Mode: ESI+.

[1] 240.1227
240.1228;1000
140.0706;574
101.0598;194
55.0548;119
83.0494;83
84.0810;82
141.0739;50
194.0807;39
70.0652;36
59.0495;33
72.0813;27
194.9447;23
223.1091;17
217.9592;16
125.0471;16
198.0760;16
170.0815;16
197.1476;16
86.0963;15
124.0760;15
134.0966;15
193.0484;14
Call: Fragments: 140.0706 C7H10NO2+, 101.0598 C5H9O2+, 55.0548 C4H7+. The ion is C12H18NO4+. Estimated probability 0.99. Retention time: 69 s.
Chance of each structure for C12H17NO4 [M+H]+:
  CCc1c(O)c(=O)ccn1CCCCC(=O)O (in silico): 17%
  other: 83%

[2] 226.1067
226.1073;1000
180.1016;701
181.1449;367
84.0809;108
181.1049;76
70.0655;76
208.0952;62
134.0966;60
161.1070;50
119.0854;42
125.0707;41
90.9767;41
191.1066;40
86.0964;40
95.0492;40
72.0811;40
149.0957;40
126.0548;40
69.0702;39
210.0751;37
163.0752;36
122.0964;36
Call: Main product ions: 208.0952 C11H14NO3+, 180.1016 C10H14NO2+, 134.0966 C9H12N+, 119.0854 C9H11+, 84.0809 C5H10N+, 70.0655 C4H8N+. Likely formula C11H15NO4 ([M+H]+, ion C11H16NO4+). Estimated probability 0.96. Retention time: 80 s.

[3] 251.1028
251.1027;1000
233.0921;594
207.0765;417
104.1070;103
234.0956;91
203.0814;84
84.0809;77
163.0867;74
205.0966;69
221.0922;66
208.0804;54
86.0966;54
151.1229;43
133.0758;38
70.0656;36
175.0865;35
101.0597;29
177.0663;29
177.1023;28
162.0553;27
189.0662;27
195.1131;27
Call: Fragments: 233.0921 C12H13N2O3+, 207.0765 C10H11N2O3+, 203.0814 C11H11N2O2+, 84.0809 C5H10N+. The ion is C12H15N2O4+. Estimated probability 0.96. Retention time: 92 s.

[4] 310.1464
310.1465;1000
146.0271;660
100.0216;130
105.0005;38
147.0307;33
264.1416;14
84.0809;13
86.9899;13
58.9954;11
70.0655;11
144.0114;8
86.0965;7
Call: Main product ions: 146.0271 C5H8NO2S+, 105.0005 C3H5O2S+, 100.0216 C4H6NS+. Formula only (level 4): C16H23NO3S, [M+H]+. Retention time: 99 s.

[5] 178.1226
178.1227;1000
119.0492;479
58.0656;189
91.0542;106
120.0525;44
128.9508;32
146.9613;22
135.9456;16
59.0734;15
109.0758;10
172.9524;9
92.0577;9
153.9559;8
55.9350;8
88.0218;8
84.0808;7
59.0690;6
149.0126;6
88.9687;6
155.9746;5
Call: Fragments: 119.0492 C8H7O+, 91.0542 C7H7+, 58.0656 C3H8N+. The ion is C11H16NO+. Estimated probability 1.00. Retention time: 72 s.
Chance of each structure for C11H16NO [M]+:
  (3-formylphenyl)methyl-trimethylazanium, C[N+](C)(C)Cc1cccc(C=O)c1: 34%
  (2-formylphenyl)methyl-trimethylazanium, C[N+](C)(C)Cc1ccccc1C=O: 27%
  trimethyl(phenacyl)azanium, C[N+](C)(C)CC(=O)c1ccccc1: 16%
  (4-formylphenyl)methyl-trimethylazanium, C[N+](C)(C)Cc1ccc(C=O)cc1: 4%
  other: 19%

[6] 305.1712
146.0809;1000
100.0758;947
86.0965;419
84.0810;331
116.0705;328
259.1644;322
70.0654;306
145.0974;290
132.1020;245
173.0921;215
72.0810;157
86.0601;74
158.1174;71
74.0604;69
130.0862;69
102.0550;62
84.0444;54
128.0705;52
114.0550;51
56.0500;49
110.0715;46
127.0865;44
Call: Likely formula C13H24N2O6 ([M+H]+, ion C13H25N2O6+). Estimated probability 0.97. Retention time: 65 s.
Chance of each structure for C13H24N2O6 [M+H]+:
  CCC(C)C(NC(=O)C(NC(C)C(=O)O)C(C)O)C(=O)O (in silico): 5%
  CCC(C)C(NC(=O)C(C)NC(C(=O)O)C(C)O)C(=O)O (in silico): 5%
  other: 90%

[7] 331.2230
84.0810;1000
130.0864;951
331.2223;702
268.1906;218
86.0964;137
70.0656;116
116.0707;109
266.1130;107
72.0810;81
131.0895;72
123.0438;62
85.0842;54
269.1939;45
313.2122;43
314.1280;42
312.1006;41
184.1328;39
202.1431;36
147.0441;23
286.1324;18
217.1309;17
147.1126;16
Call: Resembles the [M+H]+ spectrum of Lys-C8:0 (CCCCCCCC(=O)NC(CCCCN)C(=O)O, m/z 273.2173); the precursor differs by +C2H2O2. Likely C16H30N2O5, observed as [M+H]+. The scaffold is a hypothesis. Retention time: 81 s.

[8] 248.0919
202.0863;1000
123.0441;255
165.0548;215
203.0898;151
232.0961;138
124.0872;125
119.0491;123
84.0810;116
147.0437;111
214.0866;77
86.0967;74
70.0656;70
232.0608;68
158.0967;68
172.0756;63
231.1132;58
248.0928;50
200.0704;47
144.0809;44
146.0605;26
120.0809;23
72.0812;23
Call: Fragment formulas: 202.0863 C12H12NO2+, 165.0548 C9H9O3+, 123.0441 C7H7O2+. Likely formula C13H13NO4 ([M+H]+, ion C13H14NO4+). Estimated probability 0.83. Retention time: 76 s.
Chance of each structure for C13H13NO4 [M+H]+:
  2-(but-2-ynoylamino)-3-(4-hydroxyphenyl)propanoic acid, CC#CC(=O)NC(Cc1ccc(O)cc1)C(=O)O: 40%
  other: 60%

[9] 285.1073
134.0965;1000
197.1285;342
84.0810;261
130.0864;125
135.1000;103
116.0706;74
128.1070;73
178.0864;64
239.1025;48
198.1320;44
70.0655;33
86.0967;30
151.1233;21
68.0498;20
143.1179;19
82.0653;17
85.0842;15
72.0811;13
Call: Level 4: C12H16N2O6 | [M+H]+. Retention time: 99 s.

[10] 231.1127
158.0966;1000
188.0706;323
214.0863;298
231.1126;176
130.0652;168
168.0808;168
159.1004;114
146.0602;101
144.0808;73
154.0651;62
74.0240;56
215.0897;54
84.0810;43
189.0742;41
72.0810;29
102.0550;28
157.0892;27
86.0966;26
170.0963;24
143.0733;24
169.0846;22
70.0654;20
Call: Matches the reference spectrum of Tetrahydroharman-3-carboxylic acid. Formula C13H14N2O2, ion [M+H]+, structure CC1NC(C(=O)O)Cc2c1[nH]c1ccccc21. Class: Harmala alkaloids. Retention time: 101 s.

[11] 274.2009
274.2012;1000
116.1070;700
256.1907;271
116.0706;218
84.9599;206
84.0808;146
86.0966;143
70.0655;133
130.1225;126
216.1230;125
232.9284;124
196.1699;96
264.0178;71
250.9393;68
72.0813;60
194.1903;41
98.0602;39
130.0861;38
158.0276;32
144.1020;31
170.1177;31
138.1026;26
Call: Assigned ions: 256.1907 C14H26NO3+, 116.1070 C6H14NO+, 116.0706 C5H10NO2+. Tentative composition C14H28NO4+. Estimated probability 0.69. Retention time: 72 s.

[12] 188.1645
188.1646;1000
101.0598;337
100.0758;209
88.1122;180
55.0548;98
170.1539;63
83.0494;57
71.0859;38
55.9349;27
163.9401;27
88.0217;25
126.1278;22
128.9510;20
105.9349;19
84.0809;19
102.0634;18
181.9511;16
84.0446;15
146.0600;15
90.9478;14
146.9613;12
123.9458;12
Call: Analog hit: 4-aminovaleric acid betaine | CC(CCC(=O)[O-])[N+](C)(C)C | [M+H]+ | delta +28.0313 | +C2H4. Likely C10H21NO2, observed as [M+H]+. The formula is firmer than the structure. Retention time: 85 s.

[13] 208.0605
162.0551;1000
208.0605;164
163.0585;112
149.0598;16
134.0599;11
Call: Likely formula C10H9NO4 ([M+H]+, ion C10H10NO4+). Estimated probability 0.92. Retention time: 88 s.

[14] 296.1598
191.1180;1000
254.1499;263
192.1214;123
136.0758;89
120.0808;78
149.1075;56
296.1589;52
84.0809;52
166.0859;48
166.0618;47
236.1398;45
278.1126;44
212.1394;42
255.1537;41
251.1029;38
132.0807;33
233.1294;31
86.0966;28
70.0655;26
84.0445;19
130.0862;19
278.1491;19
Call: Tentative composition C14H22N3O4+. Estimated probability 0.66. Retention time: 87 s.
Chance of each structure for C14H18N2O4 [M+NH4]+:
  2-(2-acetamidopropanoylamino)-3-phenylpropanoic acid, CC(=O)NC(C)C(=O)NC(Cc1ccccc1)C(=O)O: 15%
  other: 85%

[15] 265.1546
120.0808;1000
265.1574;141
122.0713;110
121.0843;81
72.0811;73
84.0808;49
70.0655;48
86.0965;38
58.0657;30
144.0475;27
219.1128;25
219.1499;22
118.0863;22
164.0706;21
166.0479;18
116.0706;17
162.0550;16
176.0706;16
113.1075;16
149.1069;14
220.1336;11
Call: Characteristic ions: 120.0808 phenylalanine immonium, 72.0811 valine immonium. Level 2: Phenylalanylvaline | C14H20N2O3 | [M+H]+ | NC(Cc1ccccc1)C(=O)NC(C(=O)O)C(C)C Regioisomers cannot be ruled out by MS2. Retention time: 89 s.

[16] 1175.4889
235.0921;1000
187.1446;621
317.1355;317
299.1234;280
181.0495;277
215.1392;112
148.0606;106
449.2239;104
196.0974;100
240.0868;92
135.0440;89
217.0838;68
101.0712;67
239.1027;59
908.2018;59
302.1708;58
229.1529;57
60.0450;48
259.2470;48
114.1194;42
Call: Not annotated. Retention time: 82 s.

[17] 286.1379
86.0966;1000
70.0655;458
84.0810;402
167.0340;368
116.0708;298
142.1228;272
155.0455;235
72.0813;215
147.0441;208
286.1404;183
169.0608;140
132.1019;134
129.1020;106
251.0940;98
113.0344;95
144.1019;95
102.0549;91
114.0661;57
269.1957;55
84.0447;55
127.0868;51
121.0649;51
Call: Fragments: 167.0340 C8H7O4+, 142.1228 C8H16NO+, 116.0708 C5H10NO2+, 86.0966 C5H12N+, 84.0810 C5H10N+, 70.0655 C4H8N+. The ion is C12H20N3O5+. Estimated probability 0.92. Retention time: 86 s.

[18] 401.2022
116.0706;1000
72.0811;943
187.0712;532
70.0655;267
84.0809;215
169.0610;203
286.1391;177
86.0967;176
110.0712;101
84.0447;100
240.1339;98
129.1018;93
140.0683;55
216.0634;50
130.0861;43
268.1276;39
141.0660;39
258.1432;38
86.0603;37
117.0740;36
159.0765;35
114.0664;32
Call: Likely formula C17H28N4O7 ([M+H]+, ion C17H29N4O7+). Estimated probability 0.94. Retention time: 64 s.
Chance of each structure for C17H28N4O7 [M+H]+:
  CC(C)C(NC(=O)CNC(=O)C(N)CCC(=O)O)C(=O)N1CCCC1C(=O)O (in silico): 16%
  other: 84%

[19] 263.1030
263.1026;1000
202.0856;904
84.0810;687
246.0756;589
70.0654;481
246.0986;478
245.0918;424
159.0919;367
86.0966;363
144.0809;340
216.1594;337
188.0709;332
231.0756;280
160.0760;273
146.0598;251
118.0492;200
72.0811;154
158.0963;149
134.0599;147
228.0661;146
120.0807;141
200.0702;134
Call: Likely formula C13H14N2O4 ([M+H]+, ion C13H15N2O4+). Estimated probability 0.92. Retention time: 72 s.

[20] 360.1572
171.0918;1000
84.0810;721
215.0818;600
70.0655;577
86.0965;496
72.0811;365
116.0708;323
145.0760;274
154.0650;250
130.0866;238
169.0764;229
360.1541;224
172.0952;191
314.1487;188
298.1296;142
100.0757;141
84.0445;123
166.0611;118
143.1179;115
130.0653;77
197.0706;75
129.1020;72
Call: Likely formula C18H21N3O5 ([M+H]+, ion C18H22N3O5+). Estimated probability 0.91. Retention time: 90 s.
Chance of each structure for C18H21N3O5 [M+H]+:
  CC(C)C(NC(=O)C1Cc2c([nH]c3ccccc23)C(C(=O)O)N1)C(=O)O (in silico): 10%
  other: 90%

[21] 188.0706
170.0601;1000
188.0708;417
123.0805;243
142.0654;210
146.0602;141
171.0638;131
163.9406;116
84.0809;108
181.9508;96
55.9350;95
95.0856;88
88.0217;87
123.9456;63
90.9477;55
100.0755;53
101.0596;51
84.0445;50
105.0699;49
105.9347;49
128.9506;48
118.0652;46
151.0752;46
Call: The ion is C11H10NO2+. May be an in-source fragment. Estimated probability 1.00. Retention time: 91 s.

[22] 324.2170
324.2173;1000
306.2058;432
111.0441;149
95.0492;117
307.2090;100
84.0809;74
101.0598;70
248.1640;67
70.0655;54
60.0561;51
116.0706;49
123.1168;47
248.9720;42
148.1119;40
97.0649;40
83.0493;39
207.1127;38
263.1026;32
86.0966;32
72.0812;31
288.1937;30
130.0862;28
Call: Fragments: 306.2058 C18H28NO3+, 111.0441 C6H7O2+, 95.0492 C6H7O+. Tentative composition C18H30NO4+. Estimated probability 0.78. Retention time: 93 s.

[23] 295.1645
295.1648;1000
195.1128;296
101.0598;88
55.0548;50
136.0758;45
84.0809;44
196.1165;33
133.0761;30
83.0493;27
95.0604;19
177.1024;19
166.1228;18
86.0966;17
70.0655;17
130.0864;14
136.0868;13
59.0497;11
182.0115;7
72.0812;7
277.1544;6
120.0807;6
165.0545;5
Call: The ion is C15H23N2O4+. Estimated probability 1.00. Retention time: 98 s.

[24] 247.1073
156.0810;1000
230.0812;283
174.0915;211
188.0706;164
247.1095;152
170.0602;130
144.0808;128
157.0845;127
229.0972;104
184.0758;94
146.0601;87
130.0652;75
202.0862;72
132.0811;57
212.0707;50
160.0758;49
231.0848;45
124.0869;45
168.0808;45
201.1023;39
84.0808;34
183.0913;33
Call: The ion is C13H15N2O3+. Estimated probability 1.00. Retention time: 88 s.

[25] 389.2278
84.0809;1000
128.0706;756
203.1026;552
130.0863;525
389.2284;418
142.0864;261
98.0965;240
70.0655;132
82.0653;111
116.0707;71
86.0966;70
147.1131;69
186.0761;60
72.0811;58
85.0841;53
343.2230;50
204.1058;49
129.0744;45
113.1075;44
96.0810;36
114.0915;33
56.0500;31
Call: Likely formula C18H32N2O7 ([M+H]+, ion C18H33N2O7+). Class: Carboxylic acids and derivatives. Estimated probability 0.95. Retention time: 98 s.

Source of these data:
Source: Mus musculus
Instrument: Q Exactive
Study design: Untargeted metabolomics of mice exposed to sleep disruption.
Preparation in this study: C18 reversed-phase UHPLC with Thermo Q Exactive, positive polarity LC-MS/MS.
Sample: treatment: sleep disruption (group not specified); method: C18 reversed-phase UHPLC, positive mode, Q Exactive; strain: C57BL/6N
Dataset: ONR MouseStudy
MassIVE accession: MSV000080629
